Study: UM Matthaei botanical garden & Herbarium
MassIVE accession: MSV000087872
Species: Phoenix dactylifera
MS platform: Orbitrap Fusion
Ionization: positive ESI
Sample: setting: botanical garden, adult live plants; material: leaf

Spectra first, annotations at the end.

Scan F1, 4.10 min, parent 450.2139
Large (> 20 %): 209.0808 [C11H13O4+]; 121.0649 [C8H9O+]
Small (≤ 20 %): 354.0693; 339.1208; 330.0694; 300.0575; 181.0858 [C10H13O3+]; 179.0705; 177.0547 [C10H9O3+]; 153.0908 [C9H13O2+]; 149.0598 [C9H9O2+]; 147.0437; 139.0754; 93.0340
Scan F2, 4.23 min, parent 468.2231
Large (> 20 %): 183.0652 [C9H11O4+]; 155.0703 [C8H11O3+]; 127.0755 [C7H11O2+]
Small (≤ 20 %): 331.1532; 224.1050; 223.0962 [C12H15O4+]; 209.0811; 206.0937; 192.0781; 125.0599; 123.0442
Scan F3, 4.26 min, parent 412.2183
Large (> 20 %): 163.0599 [C6H11O5+]; 145.0496 [C6H9O4+]; 133.0496 [C5H9O4+]; 127.0392 [C6H7O3+]; 115.0393 [C5H7O3+]; 97.0288 [C5H5O2+]; 85.0290 [C4H5O2+]; 73.0291 [C3H5O2+]
Small (≤ 20 %): 263.1501 [C12H23O6+]; 259.0824; 245.1384 [C12H21O5+]; 241.0718; 227.1291; 223.0608 [C11H11O5+]; 209.1173 [C12H17O3+]; 150.0762 [C5H12NO4+]; 141.0912 [C8H13O2+]; 139.0759 [C8H11O2+]; 111.0813 [C7H11O+]; 109.0291 [C6H5O2+]; 101.0969 [C6H13O+]; 91.0399 [C3H7O3+]; 87.0450; 83.0864 [C6H11+]; 71.0499 [C4H7O+]; 69.0342 [C4H5O+]; 61.0291 [C2H5O2+]; 57.0343 [C3H5O+]
Scan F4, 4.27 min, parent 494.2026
Large (> 20 %): 223.0601 [C11H11O5+]; 209.0809 [C11H13O4+]; 177.0547 [C10H9O3+]
Small (≤ 20 %): 383.1148; 210.0887 [C11H14O4+•]; 195.0655 [C10H11O4+]; 193.0863; 192.0781 [C11H12O3+•]; 191.0704 [C11H11O3+]; 182.0938; 181.0859 [C10H13O3+]; 180.0781; 179.0703 [C10H11O3+]; 167.0705; 163.0394; 161.0596; 153.0911 [C9H13O2+]; 149.0598 [C9H9O2+]; 121.0649; 93.0339
Scan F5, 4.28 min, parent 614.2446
Large (> 20 %): 417.1545 [C22H25O8+]; 263.0901; 251.0918 [C13H15O5+]; 235.0966 [C13H15O4+]; 233.0806 [C13H13O4+]; 181.0499 [C9H9O4+]; 167.0704 [C9H11O3+]
Small (≤ 20 %): 554.8682; 492.6510; 435.1647 [C22H27O9+]; 399.1465; 387.1435 [C21H23O7+]; 337.4109; 245.0820 [C14H13O4+]; 221.0814 [C12H13O4+]; 177.0546 [C10H9O3+]; 122.0365; 90.9977; 58.0164
Scan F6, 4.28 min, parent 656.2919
Large (> 20 %): 209.0808 [C11H13O4+]
Small (≤ 20 %): 181.0859 [C10H13O3+]; 177.0546 [C10H9O3+]; 153.0911 [C9H13O2+]; 149.0598 [C9H9O2+]; 125.0598; 121.0651; 93.0340
Scan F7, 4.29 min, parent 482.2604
Large (> 20 %): 153.1274 [C10H17O+]; 133.0496 [C5H9O4+]; 115.0393 [C5H7O3+]
Small (≤ 20 %): 315.1798 [C16H27O6+]; 297.1702; 295.1031; 285.1692 [C15H25O5+]; 261.1486; 259.0820; 249.1470; 231.1381; 211.0964 [C11H15O4+]; 177.1277 [C12H17O+]; 173.0964; 165.1281 [C11H17O+]; 145.0498 [C6H9O4+]; 135.1169 [C10H15+]; 127.0394; 125.1327 [C9H17+]; 119.0859 [C9H11+]; 107.0860; 97.0289 [C5H5O2+]; 93.0705 [C7H9+]; 87.0447 [C4H7O2+]; 85.0289 [C4H5O2+]; 71.0499 [C4H7O+]; 69.0706; 69.0343 [C4H5O+]
Scan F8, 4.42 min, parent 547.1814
Large (> 20 %): 325.1067 [C19H17O5+]; 207.0652 [C11H11O4+]
Small (≤ 20 %): 515.1512; 497.1425; 385.1283 [C21H21O7+]; 371.1126 [C20H19O7+]; 357.1331 [C20H21O6+]; 353.1017 [C20H17O6+]; 351.1071 [C17H19O8+]; 335.0909; 329.1016 [C18H17O6+]; 317.1018 [C17H17O6+]; 316.0941; 311.0909; 307.0959 [C19H15O4+]; 297.1131 [C18H17O4+]; 293.0797 [C18H13O4+]; 231.0652 [C13H11O4+]; 213.0765; 193.0494 [C10H9O4+]; 181.0497 [C9H9O4+]; 179.0705 [C10H11O3+]; 175.0390 [C10H7O3+]; 167.0702 [C9H11O3+]; 153.0546 [C8H9O3+]; 147.0439 [C9H7O2+]; 127.0390; 109.0285
Scan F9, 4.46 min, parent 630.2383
Large (> 20 %): 209.0807 [C11H13O4+]; 207.0651 [C11H11O4+]
Small (≤ 20 %): 385.1129 [C17H21O10+]; 369.1222; 367.1025; 351.1064; 223.0605; 205.0494 [C11H9O4+]; 191.0704; 181.0858 [C10H13O3+]; 177.0545 [C10H9O3+]; 175.0392; 167.0705; 153.0909 [C9H13O2+]; 149.0599 [C9H9O2+]; 125.0596; 121.0653; 93.0340
Scan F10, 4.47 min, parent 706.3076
Large (> 20 %): 209.0811 [C11H13O4+]; 193.0860 [C11H13O3+]; 161.0598 [C10H9O2+]
Small (≤ 20 %): 393.3310; 387.1450 [C21H23O7+]; 371.8223; 300.2115; 225.0768; 191.0704 [C11H11O3+]; 183.0651 [C9H11O4+]; 181.0859; 177.0545 [C10H9O3+]; 176.0836; 155.0704 [C8H11O3+]; 149.0596 [C9H9O2+]; 142.9082; 133.0649 [C9H9O+]; 98.0170
Scan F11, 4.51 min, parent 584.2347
Large (> 20 %): 193.0861 [C11H13O3+]; 177.0547 [C10H9O3+]; 161.0598 [C10H9O2+]
Small (≤ 20 %): 544.9853; 387.1437 [C21H23O7+]; 369.1344; 337.1080; 323.2586; 304.6824; 263.1279 [C15H19O4+]; 233.0809 [C13H13O4+]; 225.0756 [C11H13O5+]; 215.0699 [C13H11O3+]; 209.0818 [C11H13O4+]; 207.0653 [C11H11O4+]; 195.0653 [C10H11O4+]; 193.0497 [C10H9O4+]; 192.0784 [C11H12O3+•]; 191.0710 [C11H11O3+]; 179.0697 [C10H11O3+]; 167.0706 [C9H11O3+]; 163.0387 [C9H7O3+]; 149.0598 [C9H9O2+]; 133.0651 [C9H9O+]; 85.0286; 80.9601; 55.0186
Scan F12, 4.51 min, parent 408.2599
Large (> 20 %): 211.1692 [C13H23O2+]; 193.1587 [C13H21O+]; 175.1481 [C13H19+]; 135.1168 [C10H15+]; 119.0857 [C9H11+]
Small (≤ 20 %): 229.1798 [C13H25O3+]; 165.1636 [C12H21+]; 155.1067; 151.1484 [C11H19+]; 149.1321 [C11H17+]; 137.0961 [C9H13O+]; 133.1013 [C10H13+]; 123.1170 [C9H15+]; 121.1014 [C9H13+]; 109.1015 [C8H13+]; 107.0857 [C8H11+]; 99.0810 [C6H11O+]; 95.0860 [C7H11+]; 85.0288 [C4H5O2+]; 81.0702 [C6H9+]; 69.0705 [C5H9+]
Scan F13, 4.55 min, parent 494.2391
Large (> 20 %): 209.0808 [C11H13O4+]; 181.0859 [C10H13O3+]; 177.0546 [C10H9O3+]
Small (≤ 20 %): 223.0967; 191.0703; 153.0910 [C9H13O2+]; 149.0598 [C9H9O2+]; 125.0599; 121.0650; 93.0340 [C6H5O+]
Scan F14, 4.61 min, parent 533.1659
Large (> 20 %): 371.1118 [C20H19O7+]; 193.0497 [C10H9O4+]; 153.0546 [C8H9O3+]
Small (≤ 20 %): 372.4324; 353.1024 [C20H17O6+]; 343.1172 [C19H19O6+]; 339.0880 [C19H15O6+]; 337.4116; 337.0907 [C16H17O8+]; 327.1230 [C19H19O5+]; 325.1071 [C19H17O5+]; 303.0875 [C16H15O6+]; 302.0786 [C16H14O6+•]; 269.1968; 207.0641; 191.1432 [C13H19O+]; 179.0705 [C10H11O3+]; 161.0237 [C9H5O3+]; 147.0443 [C9H7O2+]; 133.0293 [C8H5O2+]; 121.0916; 109.0291 [C6H5O2+]
Scan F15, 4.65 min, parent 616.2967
Large (> 20 %): 419.2063 [C23H31O7+]; 401.1957; 369.1697; 207.1017 [C12H15O3+]; 181.0860 [C10H13O3+]; 167.0703 [C9H11O3+]; 163.0753 [C10H11O2+]
Small (≤ 20 %): 437.2151; 386.1732; 338.1508; 337.1440; 265.1429; 251.1283 [C14H19O4+]; 247.1332 [C15H19O3+]; 237.1117 [C13H17O4+]; 233.1175 [C14H17O3+]; 231.1012; 221.1171; 219.1015 [C13H15O3+]; 201.0914; 195.1017 [C11H15O3+]; 193.0860 [C11H13O3+]; 187.0759; 177.0910 [C11H13O2+]; 165.0911 [C10H13O2+]; 151.0753 [C9H11O2+]; 145.0646; 137.0594
Scan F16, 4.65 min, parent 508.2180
Large (> 20 %): 224.1042 [C12H16O4+•]; 223.0601 [C11H11O5+]
Small (≤ 20 %): 223.0962 [C12H15O4+]; 209.0807; 206.0937 [C12H14O3+•]; 196.1098; 194.0935; 192.0783; 181.0861
Scan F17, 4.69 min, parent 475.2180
Large (> 20 %): 209.1535 [C13H21O2+]; 149.0962 [C10H13O+]
Small (≤ 20 %): 227.1644 [C13H23O3+]; 191.1429 [C13H19O+]; 145.0491; 127.0390 [C6H7O3+]; 105.0188; 85.0291 [C4H5O2+]
Scan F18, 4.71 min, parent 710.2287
Large (> 20 %): 513.1392 [C26H25O11+]; 341.1002; 323.0910 [C19H15O5+]; 297.1125 [C18H17O4+]; 109.0289 [C6H5O2+]
Small (≤ 20 %): 467.4333; 449.1241; 431.1081; 340.0939 [C19H16O6+•]; 321.0948; 275.0956; 207.0653 [C11H11O4+]; 127.0390 [C6H7O3+]
Scan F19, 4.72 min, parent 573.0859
Large (> 20 %): 573.0851 [precursor]
Small (≤ 20 %): 529.0942 [C23H22NaO13+]; 487.0849 [C21H20NaO12+]; 357.1525; 325.0312 [C15H10NaO7+]; 324.0252; 271.0418 [C9H12NaO8+]; 227.0530 [C8H12NaO6+]
Scan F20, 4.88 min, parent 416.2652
Large (> 20 %): 209.1535 [C13H21O2+]; 191.1429 [C13H19O+]; 154.0866 [C8H12NO2+]
Small (≤ 20 %): 247.7373; 167.0704 [C9H11O3+]; 130.9469; 125.0964 [C8H13O+]; 123.1171 [C9H15+]; 95.0595
Scan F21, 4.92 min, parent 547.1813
Large (> 20 %): 385.1279 [C21H21O7+]; 357.1333 [C20H21O6+]; 353.1017 [C20H17O6+]; 325.1071 [C19H17O5+]; 207.0652 [C11H11O4+]
Small (≤ 20 %): 515.1556 [C26H27O11+]; 497.1445 [C26H25O10+]; 371.1121 [C20H19O7+]; 351.1070 [C17H19O8+]; 335.0920; 329.1015 [C18H17O6+]; 317.1024 [C17H17O6+]; 316.0938 [C17H16O6+•]; 311.0913 [C18H15O5+]; 307.0968 [C19H15O4+]; 297.1125 [C18H17O4+]; 293.0809 [C18H13O4+]; 231.0653 [C13H11O4+]; 219.0650; 213.0755 [C10H13O5+]; 193.0498 [C10H9O4+]; 181.0496 [C9H9O4+]; 179.0703 [C10H11O3+]; 175.0390 [C10H7O3+]; 167.0703 [C9H11O3+]; 153.0547 [C8H9O3+]; 147.0442 [C9H7O2+]; 69.0342
Scan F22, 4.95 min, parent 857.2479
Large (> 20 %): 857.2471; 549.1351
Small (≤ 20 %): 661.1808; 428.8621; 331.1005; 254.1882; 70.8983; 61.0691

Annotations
F1 (450.2139): Likely formula C23H28O8 ([M+NH4]+, ion C23H32NO8+).
F2 (468.2231): Likely formula C23H30O9 ([M+NH4]+, ion C23H34NO9+).
Chance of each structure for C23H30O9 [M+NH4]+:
  COc1cc(C(OC(C)=O)C(C)Oc2c(OC)cc(CO)cc2OC)cc(OC)c1OC (in silico) 0.14
  other 0.86
F3 (412.2183): 3-Hexenylvicianoside, C17H30O10, [M+NH4]+, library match (level 2). SMILES CCC=CCCOC1OC(COC2OCC(O)C(O)C2O)C(O)C(O)C1O A positional isomer or stereoisomer could give the same spectrum. Compound class: Lipids and lipid-like molecules > Fatty Acyls.
F4 (494.2026): Likely formula C24H28O10 ([M+NH4]+, ion C24H32NO10+).
Chance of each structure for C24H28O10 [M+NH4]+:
  COc1cc(C(=O)C(COC(C)=O)Oc2c(OC)cc(C)cc2OC)cc(OC)c1OC(C)=O 0.08
  COc1cc(C(OC(C)=O)C(C)Oc2c(OC)cc(C=CC(=O)O)cc2OC)cc(OC)c1O (in silico) 0.04
  other 0.88
F5 (614.2446): Likely formula C28H36O14 ([M+NH4]+, ion C28H40NO14+). Likely class: Lignan glycosides.
Chance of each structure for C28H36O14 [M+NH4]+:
  COc1cc(C2OCC(C(=O)c3c(OC)cc(OC4OC(CO)C(O)C(O)C4O)cc3OC)C2CO)cc(OC)c1O 0.06
  COc1cc(C2OC(C(=O)c3cc(OC)c(OC4OC(CO)C(O)C(O)C4O)c(OC)c3)CC2CO)cc(OC)c1O 0.06
  COc1cc(C2OCC3(OC4OC(CO)C(O)C(O)C4O)C(c4cc(OC)c(O)c(OC)c4)OCC23)cc(OC)c1O 0.05
  other 0.83
F6 (656.2919): Composition C31H46NO14+; not identified further.
F7 (482.2604): Likely formula C21H36O11 ([M+NH4]+, ion C21H40NO11+).
F8 (547.1814): Composition C27H31O12+; not identified further.
F9 (630.2383): Likely formula C28H36O15 ([M+NH4]+, ion C28H40NO15+).
F10 (706.3076): Likely formula C35H44O14 ([M+NH4]+, ion C35H48NO14+).
F11 (584.2347): Likely formula C27H34O13 ([M+NH4]+, ion C27H38NO13+). Likely class: Benzodioxanes.
Chance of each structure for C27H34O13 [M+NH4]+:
  COc1cc(C=CCO)cc2c1OC(CO)C(c1cc(OC)c(OC3OC(CO)C(O)C(O)C3O)c(OC)c1)O2 (in silico) 0.15
  other 0.85
F12 (408.2599): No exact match. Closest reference: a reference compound, CC(=O)CCC1=C(C)C(OC2OC(CO)C(O)C(O)C2O)C(O)CC1(C)C ([M+NH4]+ 406.2435), shifted by +2.0157 (+H2). Likely C19H34O8, observed as [M+NH4]+. The formula is firmer than the structure.
F13 (494.2391): Likely formula C25H32O9 ([M+NH4]+, ion C25H36NO9+).
Chance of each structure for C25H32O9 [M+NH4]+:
  COc1cc(C(OC(C)=O)C(C)Oc2c(OC)cc(C=CCO)cc2OC)cc(OC)c1OC 0.12
  other 0.88
F14 (533.1659): Tentative composition C26H29O12+.
F15 (616.2967): Likely formula C29H42O13 ([M+NH4]+, ion C29H46NO13+). Likely class: Lignan glycosides.
F16 (508.2180): Likely formula C25H30O10 ([M+NH4]+, ion C25H34NO10+).
F17 (475.2180): Composition C22H35O11+; not identified further.
F18 (710.2287): Likely formula C32H36O17 ([M+NH4]+, ion C32H40NO17+). Likely class: Lignan glycosides.
F19 (573.0859): [M+Na]+ of C24H22O15. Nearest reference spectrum Quercetin 3-O-malonylglucoside, O=C(O)CC(=O)OCC1OC(Oc2c(-c3ccc(O)c(O)c3)oc3cc(O)cc(O)c3c2=O)C(O)C(O)C1O; the fit is partial, so an isomer is as likely. Compound class: Flavonoids.
F20 (416.2652): Composition C21H38NO7+; not identified further.
F21 (547.1813): Composition C27H31O12+; not identified further.
F22 (857.2479): Unassigned.
